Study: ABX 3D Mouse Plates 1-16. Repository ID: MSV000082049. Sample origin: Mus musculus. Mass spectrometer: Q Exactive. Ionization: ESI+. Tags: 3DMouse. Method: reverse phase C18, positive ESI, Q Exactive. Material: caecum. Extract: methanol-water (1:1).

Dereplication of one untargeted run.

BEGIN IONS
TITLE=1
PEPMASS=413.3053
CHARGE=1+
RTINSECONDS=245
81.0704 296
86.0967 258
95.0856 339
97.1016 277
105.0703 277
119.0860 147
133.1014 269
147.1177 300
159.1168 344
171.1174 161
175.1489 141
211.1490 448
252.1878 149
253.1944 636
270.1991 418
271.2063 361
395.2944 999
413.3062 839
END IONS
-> Precursor ion composition C27H41O3+; no structure assigned.
Peak assignments: 81.0704: C6H9+; 95.0856: C7H11+; 97.1016: C7H13+; 105.0703: C8H9+; 119.0860: C9H11+; 133.1014: C10H13+; 147.1177: C11H15+; 159.1168: C12H15+; 171.1174: C13H15+; 175.1489: C13H19+; 211.1490: C16H19+; 252.1878: C19H24+•; 253.1944: C19H25+; 270.1991: C19H26O+•; 271.2063: C19H27O+; 395.2944: C27H39O2+ (H2O lost); 413.3062: precursor

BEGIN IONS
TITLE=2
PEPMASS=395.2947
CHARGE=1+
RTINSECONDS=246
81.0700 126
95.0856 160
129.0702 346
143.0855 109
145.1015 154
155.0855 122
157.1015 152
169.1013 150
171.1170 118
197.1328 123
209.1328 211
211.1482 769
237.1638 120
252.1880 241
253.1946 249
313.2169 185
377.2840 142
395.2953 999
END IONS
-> The ion is C27H39O2+. Class: Steroids and steroid derivatives.
Peak assignments: 81.0700: C6H9+; 95.0856: C7H11+; 129.0702: C10H9+; 143.0855: C11H11+; 145.1015: C11H13+; 155.0855: C12H11+; 157.1015: C12H13+; 169.1013: C13H13+; 171.1170: C13H15+; 197.1328: C15H17+; 209.1328: C16H17+; 211.1482: C16H19+; 237.1638: C18H21+; 252.1880: C19H24+•; 253.1946: C19H25+; 313.2169: C21H29O2+ (C6H10 lost); 377.2840: C27H37O+ (H2O lost); 395.2953: precursor

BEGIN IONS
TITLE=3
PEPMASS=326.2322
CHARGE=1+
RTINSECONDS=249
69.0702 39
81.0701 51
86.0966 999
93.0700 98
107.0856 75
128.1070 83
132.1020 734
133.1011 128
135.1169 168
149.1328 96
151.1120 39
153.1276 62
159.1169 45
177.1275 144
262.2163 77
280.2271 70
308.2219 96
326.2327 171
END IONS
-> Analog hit: JA-L-Ile | CCC=CCC1C(=O)CCC1CC(=O)NC(C(=O)O)C(C)CC | [M+H]+ | delta +2.0157 | +H2. Formula C18H31NO4, [M+H]+. The scaffold is a hypothesis.
Peak assignments: 69.0702: C5H9+; 81.0701: C6H9+; 86.0966: C5H12N+; 93.0700: C7H9+; 107.0856: C8H11+; 128.1070: C7H14NO+; 132.1020: C6H14NO2+; 133.1011: C10H13+; 135.1169: C10H15+; 149.1328: C11H17+; 151.1120: C10H15O+; 153.1276: C10H17O+; 177.1275: C12H17O+; 262.2163: C17H28NO+ (CH2O2 + H2O lost); 280.2271: C17H30NO2+ (CH2O2 lost); 308.2219: C18H30NO3+ (H2O lost); 326.2327: precursor

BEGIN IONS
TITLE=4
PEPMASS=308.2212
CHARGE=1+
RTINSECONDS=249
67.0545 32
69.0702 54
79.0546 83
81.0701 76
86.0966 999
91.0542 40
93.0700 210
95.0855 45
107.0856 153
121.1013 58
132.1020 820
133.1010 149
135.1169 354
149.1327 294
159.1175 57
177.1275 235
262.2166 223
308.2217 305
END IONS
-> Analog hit: FA 10:2 amide of leucine | [M+H]+ | delta +26.0157 | +C2H2. Likely C18H29NO3, observed as [M+H]+. Likely change: C2H2 more (two carbons and a double bond). The link is tentative.
Peak assignments: 67.0545: C5H7+; 69.0702: C5H9+; 79.0546: C6H7+; 81.0701: C6H9+; 86.0966: C5H12N+; 91.0542: C7H7+; 93.0700: C7H9+; 95.0855: C7H11+; 107.0856: C8H11+; 121.1013: C9H13+; 132.1020: C6H14NO2+; 133.1010: C10H13+; 135.1169: C10H15+; 149.1327: C11H17+; 159.1175: C12H15+; 177.1275: C12H17O+; 262.2166: C17H28NO+ (CH2O2 lost); 308.2217: precursor

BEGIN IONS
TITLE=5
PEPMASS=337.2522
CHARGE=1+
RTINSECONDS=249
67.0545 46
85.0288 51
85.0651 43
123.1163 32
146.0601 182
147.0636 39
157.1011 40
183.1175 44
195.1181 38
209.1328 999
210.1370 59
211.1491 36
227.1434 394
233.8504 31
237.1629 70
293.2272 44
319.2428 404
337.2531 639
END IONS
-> Tentative composition C24H33O+.
Peak assignments: 67.0545: C5H7+; 85.0651: C5H9O+; 183.1175: C14H15+; 209.1328: C16H17+; 227.1434: C16H19O+; 293.2272: C22H29+ (C2H4O lost); 319.2428: C24H31+ (H2O lost); 337.2531: precursor

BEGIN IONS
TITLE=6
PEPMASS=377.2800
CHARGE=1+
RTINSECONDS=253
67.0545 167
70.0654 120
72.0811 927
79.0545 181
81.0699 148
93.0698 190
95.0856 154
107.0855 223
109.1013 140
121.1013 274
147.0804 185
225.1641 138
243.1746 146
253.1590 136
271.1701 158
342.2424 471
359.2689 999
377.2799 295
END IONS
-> Likely formula C22H36N2O3 ([M+H]+, ion C22H37N2O3+).
Peak assignments: 67.0545: C5H7+; 70.0654: C4H8N+; 72.0811: C4H10N+; 79.0545: C6H7+; 81.0699: C6H9+; 93.0698: C7H9+; 95.0856: C7H11+; 107.0855: C8H11+; 109.1013: C8H13+; 121.1013: C9H13+; 147.0804: C10H11O+; 243.1746: C17H23O+; 342.2424: C22H32NO2+ (H2O + NH3 lost); 359.2689: C22H35N2O2+ (H2O lost); 377.2799: precursor

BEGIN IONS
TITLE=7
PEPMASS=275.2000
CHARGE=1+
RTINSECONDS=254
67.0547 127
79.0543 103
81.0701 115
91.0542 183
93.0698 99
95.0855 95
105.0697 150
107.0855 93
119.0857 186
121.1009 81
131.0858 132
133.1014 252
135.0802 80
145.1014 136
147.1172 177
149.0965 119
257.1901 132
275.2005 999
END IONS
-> The ion is C18H27O2+. Class: Fatty Acyls.
Peak assignments: 67.0547: C5H7+; 79.0543: C6H7+; 81.0701: C6H9+; 91.0542: C7H7+; 93.0698: C7H9+; 95.0855: C7H11+; 105.0697: C8H9+; 107.0855: C8H11+; 119.0857: C9H11+; 121.1009: C9H13+; 131.0858: C10H11+; 133.1014: C10H13+; 135.0802: C9H11O+; 145.1014: C11H13+; 147.1172: C11H15+; 149.0965: C10H13O+; 257.1901: C18H25O+ (H2O lost); 275.2005: precursor

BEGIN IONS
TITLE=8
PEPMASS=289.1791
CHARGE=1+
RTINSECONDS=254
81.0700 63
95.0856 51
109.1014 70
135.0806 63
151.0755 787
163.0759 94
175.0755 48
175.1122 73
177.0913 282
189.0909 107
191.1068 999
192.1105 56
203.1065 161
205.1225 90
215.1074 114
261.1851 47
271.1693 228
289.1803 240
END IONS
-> The ion is C18H25O3+.
Peak assignments: 81.0700: C6H9+; 95.0856: C7H11+; 109.1014: C8H13+; 135.0806: C9H11O+; 151.0755: C9H11O2+; 163.0759: C10H11O2+; 175.0755: C11H11O2+; 175.1122: C12H15O+; 177.0913: C11H13O2+; 189.0909: C12H13O2+; 191.1068: C12H15O2+ (C6H10O lost); 203.1065: C13H15O2+ (C5H10O lost); 205.1225: C13H17O2+ (C5H8O lost); 215.1074: C14H15O2+ (C4H10O lost); 261.1851: C17H25O2+ (CO lost); 271.1693: C18H23O2+ (H2O lost); 289.1803: precursor

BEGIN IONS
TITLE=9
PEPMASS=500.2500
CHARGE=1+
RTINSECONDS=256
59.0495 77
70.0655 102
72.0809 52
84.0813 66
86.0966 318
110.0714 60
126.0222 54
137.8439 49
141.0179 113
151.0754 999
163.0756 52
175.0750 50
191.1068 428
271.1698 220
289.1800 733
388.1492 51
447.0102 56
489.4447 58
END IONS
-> The ion is C24H38NO10+.
Peak assignments: 59.0495: C3H7O+; 141.0179: C6H5O4+; 151.0754: C9H11O2+; 163.0756: C10H11O2+; 175.0750: C11H11O2+; 191.1068: C12H15O2+; 271.1698: C18H23O2+; 289.1800: C18H25O3+

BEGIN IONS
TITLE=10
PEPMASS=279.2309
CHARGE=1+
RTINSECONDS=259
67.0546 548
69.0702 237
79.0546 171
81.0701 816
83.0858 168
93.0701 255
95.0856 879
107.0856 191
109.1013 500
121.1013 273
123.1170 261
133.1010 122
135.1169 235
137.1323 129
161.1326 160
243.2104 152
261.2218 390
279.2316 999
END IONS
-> The ion is C18H31O2+. Class: Fatty Acyls.
Peak assignments: 67.0546: C5H7+; 69.0702: C5H9+; 79.0546: C6H7+; 81.0701: C6H9+; 83.0858: C6H11+; 93.0701: C7H9+; 95.0856: C7H11+; 107.0856: C8H11+; 109.1013: C8H13+; 121.1013: C9H13+; 123.1170: C9H15+; 133.1010: C10H13+; 135.1169: C10H15+; 137.1323: C10H17+; 161.1326: C12H17+; 243.2104: C18H27+ (2 H2O lost); 261.2218: C18H29O+ (H2O lost); 279.2316: precursor

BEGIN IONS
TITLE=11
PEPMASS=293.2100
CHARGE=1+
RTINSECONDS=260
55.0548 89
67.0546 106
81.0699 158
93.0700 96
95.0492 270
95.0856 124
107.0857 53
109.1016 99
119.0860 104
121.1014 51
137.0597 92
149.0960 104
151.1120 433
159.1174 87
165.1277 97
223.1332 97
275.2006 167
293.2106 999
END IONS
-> The ion is C18H29O3+.
Peak assignments: 55.0548: C4H7+; 67.0546: C5H7+; 81.0699: C6H9+; 93.0700: C7H9+; 95.0492: C6H7O+; 95.0856: C7H11+; 107.0857: C8H11+; 109.1016: C8H13+; 119.0860: C9H11+; 121.1014: C9H13+; 137.0597: C8H9O2+; 149.0960: C10H13O+; 151.1120: C10H15O+; 159.1174: C12H15+; 165.1277: C11H17O+; 223.1332: C13H19O3+ (C5H10 lost); 275.2006: C18H27O2+ (H2O lost); 293.2106: precursor

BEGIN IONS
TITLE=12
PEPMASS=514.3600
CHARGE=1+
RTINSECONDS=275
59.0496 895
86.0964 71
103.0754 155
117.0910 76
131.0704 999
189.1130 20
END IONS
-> Likely formula C24H48O10 ([M+NH4]+, ion C24H52NO10+).
Peak assignments: 59.0496: C3H7O+; 103.0754: C5H11O2+; 117.0910: C6H13O2+; 131.0704: C6H11O3+
Chance of each structure for C24H48O10 [M+NH4]+: CC(O)COC(C)COC(C)COC(C)COC(C)COC(C)COC(C)COC(C)C(=O)O (in silico), p=0.16; CC(O)COC(C)COC(C)COC(C)C(=O)OC(C)COC(C)COC(C)COC(C)CO, p=0.08; CC(O)COC(C)COC(C)COC(C)COC(C)COC(C)COC(C)COCCC(=O)O, p=0.04; not listed, p=0.72
